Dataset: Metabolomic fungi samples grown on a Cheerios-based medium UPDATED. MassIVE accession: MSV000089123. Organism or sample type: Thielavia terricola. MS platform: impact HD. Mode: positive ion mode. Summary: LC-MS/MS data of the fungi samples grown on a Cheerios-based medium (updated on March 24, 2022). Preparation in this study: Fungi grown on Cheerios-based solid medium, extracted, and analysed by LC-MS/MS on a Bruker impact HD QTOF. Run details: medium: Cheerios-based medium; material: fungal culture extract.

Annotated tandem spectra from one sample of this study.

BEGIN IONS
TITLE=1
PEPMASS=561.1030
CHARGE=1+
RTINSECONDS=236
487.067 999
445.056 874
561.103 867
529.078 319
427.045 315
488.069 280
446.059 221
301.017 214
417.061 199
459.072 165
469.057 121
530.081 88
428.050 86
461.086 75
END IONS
Ion C29H21O12+, likely [M+H]+ of C29H20O12; structure open. (p = 0.92).
Assigned peaks: 417.061: C23H13O8+; 445.056: C24H13O9+; 459.072: C25H15O9+; 487.067: C26H15O10+; 529.078: C28H17O11+; 561.103: precursor

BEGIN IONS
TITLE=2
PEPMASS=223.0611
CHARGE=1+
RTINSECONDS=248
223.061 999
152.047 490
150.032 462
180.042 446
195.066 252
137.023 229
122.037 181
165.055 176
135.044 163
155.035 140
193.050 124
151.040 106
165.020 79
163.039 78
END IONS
Composition C11H11O5+; not identified further. (p = 1.00).
Assigned peaks: 122.037: C7H6O2+•; 135.044: C8H7O2+; 137.023: C7H5O3+; 150.032: C8H6O3+•; 151.040: C8H7O3+; 152.047: C8H8O3+•; 155.035: C7H7O4+; 163.039: C9H7O3+; 165.055: C9H9O3+; 180.042: C9H8O4+•; 193.050: C10H9O4+; 195.066: C10H11O4+; 223.061: precursor

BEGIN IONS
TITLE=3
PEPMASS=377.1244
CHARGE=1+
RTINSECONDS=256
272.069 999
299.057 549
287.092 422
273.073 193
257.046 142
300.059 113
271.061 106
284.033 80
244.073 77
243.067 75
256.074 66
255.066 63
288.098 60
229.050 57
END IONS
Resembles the [M+H]+ spectrum of methyl asterrate (COC(=O)c1cc(O)cc(OC)c1Oc1cc(C)cc(O)c1C(=O)OC, m/z 363.1074); the precursor differs by +CH2. So [M+H]+ of C19H20O8. Reads as one more CH2 (methylated form or homolog).
Assigned peaks: 229.050: C13H9O4+; 243.067: C14H11O4+; 255.066: C15H11O4+; 257.046: C14H9O5+; 271.061: C15H11O5+; 272.069: C15H12O5+•; 287.092: C16H15O5+; 299.057: C16H11O6+

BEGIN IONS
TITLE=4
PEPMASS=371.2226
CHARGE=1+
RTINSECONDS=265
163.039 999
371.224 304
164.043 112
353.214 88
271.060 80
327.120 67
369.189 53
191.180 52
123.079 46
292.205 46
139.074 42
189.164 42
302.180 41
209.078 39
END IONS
Composition C23H31O4+; not identified further. Another ion of the same compound would help confirm this. (p = 0.92).
Assigned peaks: 163.039: C9H7O3+; 189.164: C14H21+; 191.180: C14H23+; 371.224: precursor

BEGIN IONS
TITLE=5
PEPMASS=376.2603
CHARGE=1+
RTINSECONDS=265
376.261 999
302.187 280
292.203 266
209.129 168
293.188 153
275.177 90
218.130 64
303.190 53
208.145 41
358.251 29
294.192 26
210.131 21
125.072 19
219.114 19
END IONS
Composition C21H34N3O3+; not identified further. Class: Benzene and substituted derivatives. (p = 0.94).
Assigned peaks: 125.072: C6H9N2O+; 208.145: C11H18N3O+; 209.129: C11H17N2O2+; 218.130: C12H16N3O+; 219.114: C12H15N2O2+; 275.177: C16H23N2O2+; 292.203: C16H26N3O2+; 302.187: C17H24N3O2+; 376.261: precursor

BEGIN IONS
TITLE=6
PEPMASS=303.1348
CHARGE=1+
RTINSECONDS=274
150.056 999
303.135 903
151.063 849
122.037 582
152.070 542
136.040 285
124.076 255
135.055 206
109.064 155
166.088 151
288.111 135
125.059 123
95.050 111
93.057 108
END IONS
Composition C16H19N2O4+; not identified further. (p = 0.99).
Assigned peaks: 93.057: C6H7N+•; 95.050: C6H7O+; 122.037: C7H6O2+•; 124.076: C7H10NO+; 135.055: C7H7N2O+; 136.040: C7H6NO2+; 150.056: C8H8NO2+; 151.063: C8H9NO2+•; 152.070: C8H10NO2+; 166.088: C9H12NO2+; 288.111: C15H16N2O4+•; 303.135: precursor

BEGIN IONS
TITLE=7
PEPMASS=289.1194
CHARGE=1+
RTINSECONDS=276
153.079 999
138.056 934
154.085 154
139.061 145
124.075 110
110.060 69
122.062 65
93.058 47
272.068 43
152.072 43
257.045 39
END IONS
Ion C15H17N2O4+, likely [M+H]+ of C15H16N2O4; structure open. Class: Benzene and substituted derivatives. (p = 0.96).
Assigned peaks: 110.060: C6H8NO+; 124.075: C7H10NO+; 138.056: C7H8NO2+; 152.072: C8H10NO2+; 153.079: C8H11NO2+•

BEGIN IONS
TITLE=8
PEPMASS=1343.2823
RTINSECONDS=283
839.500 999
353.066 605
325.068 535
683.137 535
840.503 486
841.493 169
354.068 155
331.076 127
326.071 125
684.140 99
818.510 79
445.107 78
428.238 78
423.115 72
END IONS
Unknown.

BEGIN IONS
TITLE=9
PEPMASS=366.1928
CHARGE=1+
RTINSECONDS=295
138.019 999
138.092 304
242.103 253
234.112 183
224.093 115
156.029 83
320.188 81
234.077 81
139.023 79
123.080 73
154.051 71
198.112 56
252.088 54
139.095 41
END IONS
Ion C19H28NO6+, likely [M+H]+ of C19H27NO6; structure open. (p = 0.95).
Structure candidates for C19H27NO6 [M+H]+, most likely first: Harzianic acid, CCCC=CC=CC(O)=C1C(=O)C(CC(O)(C(=O)O)C(C)C)N(C)C1=O 0.45; none of these 0.55
Assigned peaks: 123.080: C8H11O+; 138.019: C6H4NO3+; 138.092: C8H12NO+; 154.051: C7H8NO3+; 156.029: C6H6NO4+; 224.093: C11H14NO4+; 234.077: C12H12NO4+; 242.103: C11H16NO5+; 252.088: C12H14NO5+

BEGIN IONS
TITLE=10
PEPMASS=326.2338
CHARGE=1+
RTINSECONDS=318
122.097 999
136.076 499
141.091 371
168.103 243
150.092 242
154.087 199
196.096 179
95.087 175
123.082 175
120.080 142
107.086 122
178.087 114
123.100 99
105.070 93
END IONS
Ion C18H32NO4+, likely [M+H]+ of C18H31NO4; structure open. (p = 0.91).
Assigned peaks: 95.087: C7H11+; 105.070: C8H9+; 107.086: C8H11+; 122.097: C8H12N+; 123.082: C8H11O+; 136.076: C8H10NO+; 141.091: C8H13O2+; 150.092: C9H12NO+; 154.087: C8H12NO2+; 168.103: C9H14NO2+; 178.087: C10H12NO2+

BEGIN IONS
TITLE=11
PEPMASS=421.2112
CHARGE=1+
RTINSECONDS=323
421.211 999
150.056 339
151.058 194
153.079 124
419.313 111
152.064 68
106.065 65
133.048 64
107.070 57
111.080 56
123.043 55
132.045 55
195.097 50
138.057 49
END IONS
Ion C23H30N2NaO4+, likely [M+Na]+ of C23H30N2O4; structure open. Class: Benzene and substituted derivatives. Another ion of the same compound would help confirm this. (p = 0.92).
Assigned peaks: 106.065: C7H8N+; 107.070: C4H11O3+; 111.080: C7H11O+; 132.045: C8H6NO+; 150.056: C8H8NO2+; 153.079: C8H11NO2+•; 421.211: precursor

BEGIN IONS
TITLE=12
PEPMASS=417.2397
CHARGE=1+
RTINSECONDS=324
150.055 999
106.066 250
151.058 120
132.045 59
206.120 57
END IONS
Composition C23H33N2O5+; not identified further. Another ion of the same compound would help confirm this. (p = 0.95).
Assigned peaks: 106.066: C7H8N+; 132.045: C8H6NO+; 150.055: C8H8NO2+

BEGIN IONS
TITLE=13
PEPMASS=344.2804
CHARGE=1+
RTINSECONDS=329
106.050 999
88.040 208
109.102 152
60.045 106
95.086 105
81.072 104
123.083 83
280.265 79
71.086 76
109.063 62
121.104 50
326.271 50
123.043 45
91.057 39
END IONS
Composition C19H38NO4+; not identified further. (p = 1.00).
Assigned peaks: 60.045: C2H6NO+; 71.086: C5H11+; 88.040: C3H6NO2+; 95.086: C7H11+; 106.050: C3H8NO3+; 109.102: C8H13+; 280.265: C18H34NO+; 326.271: C19H36NO3+

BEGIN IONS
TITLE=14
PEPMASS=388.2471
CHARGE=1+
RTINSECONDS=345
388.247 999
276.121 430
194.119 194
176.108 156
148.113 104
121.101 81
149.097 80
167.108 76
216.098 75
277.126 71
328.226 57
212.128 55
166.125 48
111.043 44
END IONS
Composition C21H35NNaO4+; not identified further. Another ion of the same compound would help confirm this. (p = 0.96).
Assigned peaks: 148.113: C10H14N+; 149.097: C10H13O+; 176.108: C11H14NO+; 194.119: C11H16NO2+; 276.121: C13H19NNaO4+; 328.226: C19H31NNaO2+; 388.247: precursor

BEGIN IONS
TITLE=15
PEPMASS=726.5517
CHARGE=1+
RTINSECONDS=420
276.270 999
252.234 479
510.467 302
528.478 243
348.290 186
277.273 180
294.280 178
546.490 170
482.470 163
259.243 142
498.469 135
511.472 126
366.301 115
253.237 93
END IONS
Lipid HexCer 35:3;O3 (C41H75NO9, [M+H]+); chains and positions are not fixed. (p = 0.90).
Assigned peaks: 252.234: C16H30NO+; 259.243: C19H31+; 276.270: C19H34N+; 294.280: C19H36NO+; 348.290: C22H38NO2+; 366.301: C22H40NO3+; 498.469: C34H60NO+; 528.478: C35H62NO2+; 546.490: C35H64NO3+
